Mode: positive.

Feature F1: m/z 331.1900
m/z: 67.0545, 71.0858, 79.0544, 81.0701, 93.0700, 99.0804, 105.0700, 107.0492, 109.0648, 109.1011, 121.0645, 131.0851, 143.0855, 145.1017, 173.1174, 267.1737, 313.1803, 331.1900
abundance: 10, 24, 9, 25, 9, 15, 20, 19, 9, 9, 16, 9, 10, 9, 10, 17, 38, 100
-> Composition C20H27O4+; not identified further. RT 263 s.
Peak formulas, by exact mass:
- 331.1900 C20H27O4+ (precursor)
- 313.1803 C20H25O3+
- 267.1737 C19H23O+
- 173.1174 C9H17O3+
- 145.1017 C11H13+
- 143.0855 C11H11+
- 131.0851 C10H11+
- 121.0645 C8H9O+
- 109.1011 C8H13+
- 109.0648 C7H9O+
- 107.0492 C7H7O+
- 105.0700 C8H9+
- 99.0804 C6H11O+
- 93.0700 C7H9+
- 81.0701 C6H9+
- 79.0544 C6H7+
- 71.0858 C5H11+
- 67.0545 C5H7+

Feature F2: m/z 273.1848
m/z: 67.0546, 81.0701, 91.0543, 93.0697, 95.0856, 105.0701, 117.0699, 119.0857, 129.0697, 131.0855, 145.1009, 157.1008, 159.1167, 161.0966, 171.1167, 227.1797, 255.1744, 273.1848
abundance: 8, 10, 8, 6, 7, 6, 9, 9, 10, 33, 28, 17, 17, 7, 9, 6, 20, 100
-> Composition C18H25O2+; not identified further. RT 271 s.
Peak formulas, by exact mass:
- 273.1848 C18H25O2+ (precursor)
- 255.1744 C18H23O+
- 227.1797 C17H23+
- 171.1167 C13H15+
- 161.0966 C11H13O+
- 159.1167 C12H15+
- 157.1008 C12H13+
- 145.1009 C11H13+
- 131.0855 C10H11+
- 129.0697 C10H9+
- 119.0857 C9H11+
- 117.0699 C9H9+
- 105.0701 C8H9+
- 95.0856 C7H11+
- 93.0697 C7H9+
- 91.0543 C7H7+
- 81.0701 C6H9+
- 67.0546 C5H7+

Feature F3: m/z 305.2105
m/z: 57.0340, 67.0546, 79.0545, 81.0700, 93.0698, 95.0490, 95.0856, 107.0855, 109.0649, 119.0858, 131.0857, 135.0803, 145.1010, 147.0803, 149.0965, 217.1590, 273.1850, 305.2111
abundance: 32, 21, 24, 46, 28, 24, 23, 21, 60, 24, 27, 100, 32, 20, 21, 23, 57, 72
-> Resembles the [M+H-H2O]+ spectrum of FA 20:4;O (m/z 303.2319); the precursor differs by +O -CH2. That gives C19H29O3+. The scaffold is a hypothesis. RT 317 s.
Peak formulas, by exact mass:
- 305.2111 C19H29O3+ (precursor)
- 149.0965 C10H13O+
- 147.0803 C10H11O+
- 145.1010 C11H13+
- 135.0803 C9H11O+
- 131.0857 C10H11+
- 119.0858 C9H11+
- 109.0649 C7H9O+
- 107.0855 C8H11+
- 95.0856 C7H11+
- 95.0490 C6H7O+
- 93.0698 C7H9+
- 81.0700 C6H9+
- 79.0545 C6H7+
- 67.0546 C5H7+
- 57.0340 C3H5O+

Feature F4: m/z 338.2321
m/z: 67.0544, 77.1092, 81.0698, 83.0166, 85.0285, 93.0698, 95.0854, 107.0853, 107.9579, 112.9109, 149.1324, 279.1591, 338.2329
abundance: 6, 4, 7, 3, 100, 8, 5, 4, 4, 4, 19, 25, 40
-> Composition C19H32NO4+; not identified further. RT 255 s.
Peak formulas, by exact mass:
- 338.2329 C19H32NO4+ (precursor)
- 279.1591 C16H23O4+
- 149.1324 C11H17+
- 107.0853 C8H11+
- 95.0854 C7H11+
- 93.0698 C7H9+
- 85.0285 C4H5O2+
- 81.0698 C6H9+
- 67.0544 C5H7+

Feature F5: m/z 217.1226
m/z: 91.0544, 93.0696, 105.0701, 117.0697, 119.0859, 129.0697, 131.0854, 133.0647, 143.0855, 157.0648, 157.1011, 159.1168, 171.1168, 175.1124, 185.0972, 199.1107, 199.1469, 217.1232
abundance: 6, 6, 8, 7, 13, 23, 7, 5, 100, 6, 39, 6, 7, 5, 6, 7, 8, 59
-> Composition C14H17O2+; not identified further. RT 262 s.
Peak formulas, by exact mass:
- 217.1232 C14H17O2+ (precursor)
- 175.1124 C12H15O+
- 171.1168 C13H15+
- 159.1168 C12H15+
- 157.1011 C12H13+
- 157.0648 C11H9O+
- 143.0855 C11H11+
- 133.0647 C9H9O+
- 131.0854 C10H11+
- 129.0697 C10H9+
- 119.0859 C9H11+
- 117.0697 C9H9+
- 105.0701 C8H9+
- 93.0696 C7H9+
- 91.0544 C7H7+

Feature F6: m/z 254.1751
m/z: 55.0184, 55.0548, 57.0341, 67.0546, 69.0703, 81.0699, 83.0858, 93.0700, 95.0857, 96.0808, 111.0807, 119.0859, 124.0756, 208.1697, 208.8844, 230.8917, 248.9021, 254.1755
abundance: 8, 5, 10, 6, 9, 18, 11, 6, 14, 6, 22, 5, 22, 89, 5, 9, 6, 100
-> Composition C14H24NO3+; not identified further. RT 309 s.
Peak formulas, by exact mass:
- 254.1755 C14H24NO3+ (precursor)
- 208.1697 C13H22NO+
- 124.0756 C7H10NO+
- 119.0859 C9H11+
- 111.0807 C7H11O+
- 96.0808 C6H10N+
- 95.0857 C7H11+
- 93.0700 C7H9+
- 83.0858 C6H11+
- 81.0699 C6H9+
- 69.0703 C5H9+
- 67.0546 C5H7+
- 57.0341 C3H5O+
- 55.0548 C4H7+
- 55.0184 C3H3O+

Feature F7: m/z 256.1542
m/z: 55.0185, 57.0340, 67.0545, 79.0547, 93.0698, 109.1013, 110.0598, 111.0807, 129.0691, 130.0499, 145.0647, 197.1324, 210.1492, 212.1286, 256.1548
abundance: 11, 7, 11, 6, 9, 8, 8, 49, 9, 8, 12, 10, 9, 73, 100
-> Ion formula probably C13H22NO4+. RT 250 s.
Peak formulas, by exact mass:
- 256.1548 C13H22NO4+ (precursor)
- 212.1286 C11H18NO3+
- 210.1492 C12H20NO2+
- 145.0647 C10H9O+
- 130.0499 C5H8NO3+
- 129.0691 C10H9+
- 111.0807 C7H11O+
- 110.0598 C6H8NO+
- 109.1013 C8H13+
- 93.0698 C7H9+
- 79.0547 C6H7+
- 67.0545 C5H7+
- 57.0340 C3H5O+
- 55.0185 C3H3O+
Candidates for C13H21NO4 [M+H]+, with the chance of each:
- CC(C)(C)OC(=O)NC12CCC(C=O)(CC1)OC2: 13%
- something else: 87%

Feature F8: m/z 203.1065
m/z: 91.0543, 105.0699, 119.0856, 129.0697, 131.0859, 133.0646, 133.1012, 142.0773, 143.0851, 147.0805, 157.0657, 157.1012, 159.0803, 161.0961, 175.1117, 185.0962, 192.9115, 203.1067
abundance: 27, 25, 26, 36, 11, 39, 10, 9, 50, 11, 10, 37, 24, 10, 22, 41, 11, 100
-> Composition C13H15O2+; not identified further. RT 258 s.
Peak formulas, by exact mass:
- 203.1067 C13H15O2+ (precursor)
- 185.0962 C13H13O+
- 175.1117 C12H15O+
- 161.0961 C11H13O+
- 159.0803 C11H11O+
- 157.1012 C12H13+
- 157.0657 C11H9O+
- 147.0805 C10H11O+
- 143.0851 C11H11+
- 142.0773 C11H10+•
- 133.1012 C10H13+
- 133.0646 C9H9O+
- 131.0859 C10H11+
- 129.0697 C10H9+
- 119.0856 C9H11+
- 105.0699 C8H9+
- 91.0543 C7H7+

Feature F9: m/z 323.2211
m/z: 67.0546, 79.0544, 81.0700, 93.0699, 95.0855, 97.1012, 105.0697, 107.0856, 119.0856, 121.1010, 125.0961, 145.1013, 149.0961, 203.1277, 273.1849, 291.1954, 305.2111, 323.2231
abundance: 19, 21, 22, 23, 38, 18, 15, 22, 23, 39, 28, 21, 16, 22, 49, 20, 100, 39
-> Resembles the [M+H-H2O]+ spectrum of FA 18:3;O2 (m/z 293.2111); the precursor differs by +CH2O. That gives C19H31O4+. The formula is firmer than the structure. RT 281 s.
Peak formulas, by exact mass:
- 323.2231 C19H31O4+ (precursor)
- 305.2111 C19H29O3+
- 149.0961 C10H13O+
- 145.1013 C11H13+
- 125.0961 C8H13O+
- 121.1010 C9H13+
- 119.0856 C9H11+
- 107.0856 C8H11+
- 105.0697 C8H9+
- 97.1012 C7H13+
- 95.0855 C7H11+
- 93.0699 C7H9+
- 81.0700 C6H9+
- 79.0544 C6H7+
- 67.0546 C5H7+

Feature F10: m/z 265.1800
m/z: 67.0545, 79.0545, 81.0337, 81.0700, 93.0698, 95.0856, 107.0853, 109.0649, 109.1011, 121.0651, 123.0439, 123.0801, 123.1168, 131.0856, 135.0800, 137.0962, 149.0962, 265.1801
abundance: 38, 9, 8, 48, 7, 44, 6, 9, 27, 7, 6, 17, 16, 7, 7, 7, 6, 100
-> Composition C16H25O3+; not identified further. RT 317 s.
Peak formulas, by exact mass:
- 265.1801 C16H25O3+ (precursor)
- 149.0962 C10H13O+
- 137.0962 C9H13O+
- 135.0800 C9H11O+
- 131.0856 C10H11+
- 123.1168 C9H15+
- 123.0801 C8H11O+
- 123.0439 C7H7O2+
- 121.0651 C8H9O+
- 109.1011 C8H13+
- 109.0649 C7H9O+
- 107.0853 C8H11+
- 95.0856 C7H11+
- 93.0698 C7H9+
- 81.0700 C6H9+
- 81.0337 C5H5O+
- 79.0545 C6H7+
- 67.0545 C5H7+

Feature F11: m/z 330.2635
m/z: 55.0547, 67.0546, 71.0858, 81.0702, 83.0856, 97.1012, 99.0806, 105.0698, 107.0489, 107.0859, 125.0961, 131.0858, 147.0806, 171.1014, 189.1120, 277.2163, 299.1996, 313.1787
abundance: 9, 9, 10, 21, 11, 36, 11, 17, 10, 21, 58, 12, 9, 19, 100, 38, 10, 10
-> Composition C18H36NO4+; not identified further. Class: Fatty Acyls. RT 321 s.
Peak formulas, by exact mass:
- 277.2163 C18H29O2+
- 189.1120 C9H17O4+
- 171.1014 C9H15O3+
- 147.0806 C10H11O+
- 131.0858 C10H11+
- 125.0961 C8H13O+
- 107.0859 C8H11+
- 107.0489 C7H7O+
- 105.0698 C8H9+
- 99.0806 C6H11O+
- 97.1012 C7H13+
- 83.0856 C6H11+
- 81.0702 C6H9+
- 71.0858 C5H11+
- 67.0546 C5H7+
- 55.0547 C4H7+

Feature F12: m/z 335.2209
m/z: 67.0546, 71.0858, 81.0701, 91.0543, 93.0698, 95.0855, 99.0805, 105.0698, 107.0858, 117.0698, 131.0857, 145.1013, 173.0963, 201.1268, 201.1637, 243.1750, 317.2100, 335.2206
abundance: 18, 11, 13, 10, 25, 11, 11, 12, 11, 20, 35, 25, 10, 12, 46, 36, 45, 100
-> Ion formula probably C20H31O4+. RT 289 s.
Peak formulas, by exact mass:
- 335.2206 C20H31O4+ (precursor)
- 317.2100 C20H29O3+
- 243.1750 C17H23O+
- 201.1637 C15H21+
- 201.1268 C14H17O+
- 173.0963 C12H13O+
- 145.1013 C11H13+
- 131.0857 C10H11+
- 117.0698 C9H9+
- 107.0858 C8H11+
- 105.0698 C8H9+
- 99.0805 C6H11O+
- 95.0855 C7H11+
- 93.0698 C7H9+
- 91.0543 C7H7+
- 81.0701 C6H9+
- 71.0858 C5H11+
- 67.0546 C5H7+

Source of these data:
Species: Mus musculus
MS platform: Q Exactive
Preparation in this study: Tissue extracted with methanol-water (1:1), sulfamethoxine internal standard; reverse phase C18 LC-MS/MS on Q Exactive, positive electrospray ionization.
Extract: methanol-water (1:1)
Material: kidney
Method: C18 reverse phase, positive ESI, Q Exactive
Sex: female
Data set: ABX 3D Mouse Plates 17-21
Tags: Antibiotics, mouse models
